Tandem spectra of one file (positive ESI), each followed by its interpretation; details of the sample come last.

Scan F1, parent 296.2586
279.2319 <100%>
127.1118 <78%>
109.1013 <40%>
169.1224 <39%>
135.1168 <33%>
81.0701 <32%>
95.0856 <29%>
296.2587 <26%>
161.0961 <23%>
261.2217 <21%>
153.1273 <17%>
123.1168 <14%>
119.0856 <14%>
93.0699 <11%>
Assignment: The ion is C18H34NO2+. Retention time: 617 s.
Fragment ions: 296.2587 C18H34NO2+ (precursor); 279.2319 C18H31O2+ loss of NH3; 261.2217 C18H29O+ loss of H2O + NH3; 169.1224 C10H17O2+ loss of C8H17N; 161.0961 C11H13O+ loss of C7H21NO; 153.1273 C10H17O+ loss of C8H17NO; 135.1168 C10H15+ loss of C8H19NO2; 127.1118 C8H15O+ loss of C10H19NO; 123.1168 C9H15+ loss of C9H19NO2; 119.0856 C9H11+ loss of C9H23NO2; 109.1013 C8H13+ loss of C10H21NO2; 95.0856 C7H11+; 93.0699 C7H9+; 81.0701 C6H9+

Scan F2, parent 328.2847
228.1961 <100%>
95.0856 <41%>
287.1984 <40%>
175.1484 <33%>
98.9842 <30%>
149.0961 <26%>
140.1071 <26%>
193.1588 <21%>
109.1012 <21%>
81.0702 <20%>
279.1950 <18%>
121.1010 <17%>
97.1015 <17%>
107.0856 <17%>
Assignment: The ion is C19H38NO3+. Retention time: 620 s.
Fragment ions: 228.1961 C13H26NO2+ loss of C6H12O; 175.1484 C13H19+ loss of C6H19NO3; 149.0961 C10H13O+ loss of C9H25NO2; 140.1071 C8H14NO+ loss of C11H24O2; 121.1010 C9H13+; 109.1012 C8H13+; 107.0856 C8H11+; 97.1015 C7H13+; 95.0856 C7H11+; 81.0702 C6H9+

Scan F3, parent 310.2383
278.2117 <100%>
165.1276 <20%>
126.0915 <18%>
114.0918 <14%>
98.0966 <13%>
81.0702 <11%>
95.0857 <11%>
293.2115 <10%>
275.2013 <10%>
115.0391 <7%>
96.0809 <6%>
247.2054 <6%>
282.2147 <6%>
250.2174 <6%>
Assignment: The ion is C18H32NO3+. Retention time: 621 s.
Fragment ions: 293.2115 C18H29O3+ loss of NH3; 278.2117 C17H28NO2+ loss of CH4O; 275.2013 C18H27O2+ loss of H2O + NH3; 250.2174 C16H28NO+ loss of C2H4O2; 247.2054 C17H27O+ loss of CH5NO2; 165.1276 C11H17O+ loss of C7H15NO2; 126.0915 C7H12NO+ loss of C11H20O2; 115.0391 C5H7O3+ loss of C13H25N; 114.0918 C6H12NO+ loss of C12H20O2; 98.0966 C6H12N+; 96.0809 C6H10N+; 95.0857 C7H11+; 81.0702 C6H9+

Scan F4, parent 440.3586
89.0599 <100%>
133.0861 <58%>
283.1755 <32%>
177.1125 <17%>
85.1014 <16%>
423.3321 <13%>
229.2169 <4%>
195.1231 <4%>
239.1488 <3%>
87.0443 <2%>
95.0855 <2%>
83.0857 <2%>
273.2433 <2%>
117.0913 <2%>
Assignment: C22H50NO7+; most likely C22H46O7 as [M+NH4]+. No structure assigned. Retention time: 624 s.
Fragment ions: 423.3321 C22H47O7+ loss of NH3; 283.1755 C12H27O7+ loss of C10H23N; 177.1125 C8H17O4+; 133.0861 C6H13O3+; 89.0599 C4H9O2+; 85.1014 C6H13+
Chance of each structure for C22H46O7 [M+NH4]+: CCCCCCCCCCOCCOCCOCCOCCOCCOCCO 45%; CC(C)CCCCCCCOCCOCCOCCOCCOCCOCCO 6%; none of these 49%

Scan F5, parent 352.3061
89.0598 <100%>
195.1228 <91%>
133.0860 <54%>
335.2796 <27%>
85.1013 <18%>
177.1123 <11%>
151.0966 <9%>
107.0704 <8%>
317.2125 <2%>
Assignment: C18H42NO5+; most likely C18H38O5 as [M+NH4]+. No structure assigned. Likely class: Organooxygen compounds. Retention time: 626 s.
Fragment ions: 335.2796 C18H39O5+ loss of NH3; 195.1228 C8H19O5+ loss of C10H23N; 151.0966 C6H15O4+; 107.0704 C4H11O3+; 85.1013 C6H13+
Chance of each structure for C18H38O5 [M+NH4]+: 2-[2-[2-(2-decoxyethoxy)ethoxy]ethoxy]ethanol, CCCCCCCCCCOCCOCCOCCOCCO 37%; 2-[2-[2-[2-(8-methylnonoxy)ethoxy]ethoxy]ethoxy]ethanol, CC(C)CCCCCCCOCCOCCOCCOCCO 5%; none of these 58%

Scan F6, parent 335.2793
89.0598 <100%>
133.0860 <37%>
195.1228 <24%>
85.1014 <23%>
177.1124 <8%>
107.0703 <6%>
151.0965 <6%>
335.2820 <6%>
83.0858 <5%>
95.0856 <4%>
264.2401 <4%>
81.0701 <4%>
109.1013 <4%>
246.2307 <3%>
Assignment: C18H39O5+; most likely C18H38O5 as [M+H]+. No structure assigned. Retention time: 627 s.
Fragment ions: 335.2820 C18H39O5+ (precursor); 195.1228 C8H19O5+ loss of C10H20; 151.0965 C6H15O4+ loss of C12H24O; 107.0703 C4H11O3+; 95.0856 C7H11+; 85.1014 C6H13+; 83.0858 C6H11+
Chance of each structure for C18H38O5 [M+H]+: 2-[2-[2-(2-decoxyethoxy)ethoxy]ethoxy]ethanol, CCCCCCCCCCOCCOCCOCCOCCO 30%; 2-[2-[2-[2-(3-methylnonoxy)ethoxy]ethoxy]ethoxy]ethanol, CCCCCCC(C)CCOCCOCCOCCOCCO 7%; 2-[2-[2-[2-(8-methylnonoxy)ethoxy]ethoxy]ethoxy]ethanol, CC(C)CCCCCCCOCCOCCOCCOCCO 6%; 2-[2-[2-[2-(7-methylnonoxy)ethoxy]ethoxy]ethoxy]ethanol, CCC(C)CCCCCCOCCOCCOCCOCCO 3%; none of these 54%

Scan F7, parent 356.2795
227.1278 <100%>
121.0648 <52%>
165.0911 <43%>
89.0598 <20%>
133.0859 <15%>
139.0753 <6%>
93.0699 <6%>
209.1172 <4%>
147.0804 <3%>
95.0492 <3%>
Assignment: The ion is C20H38NO4+. Retention time: 631 s.
Fragment ions: 227.1278 C12H19O4+ loss of C8H19N; 165.0911 C10H13O2+ loss of C10H25NO2; 139.0753 C8H11O2+; 121.0648 C8H9O+; 93.0699 C7H9+

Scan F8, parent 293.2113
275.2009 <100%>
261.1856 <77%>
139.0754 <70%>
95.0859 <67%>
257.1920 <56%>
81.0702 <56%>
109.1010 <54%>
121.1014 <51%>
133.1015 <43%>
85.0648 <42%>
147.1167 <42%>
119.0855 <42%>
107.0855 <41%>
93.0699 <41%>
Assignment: The ion is C18H29O3+. Retention time: 634 s.
Fragment ions: 275.2009 C18H27O2+ loss of H2O; 261.1856 C17H25O2+ loss of CH4O; 147.1167 C11H15+ loss of C7H14O3; 139.0754 C8H11O2+ loss of C10H18O; 133.1015 C10H13+ loss of C8H16O3; 121.1014 C9H13+ loss of C9H16O3; 119.0855 C9H11+ loss of C9H18O3; 109.1010 C8H13+ loss of C10H16O3; 107.0855 C8H11+ loss of C10H18O3; 95.0859 C7H11+ loss of C11H18O3; 93.0699 C7H9+; 85.0648 C5H9O+; 81.0702 C6H9+

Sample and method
Source given for the study: environmental samples
Mass spectrometer: Q Exactive
Setting: coral reef
Material: reef water dissolved organic matter
Data set: Moorea2021 Diel PearlJam Recharge
Keywords: Coral reefs, DOM
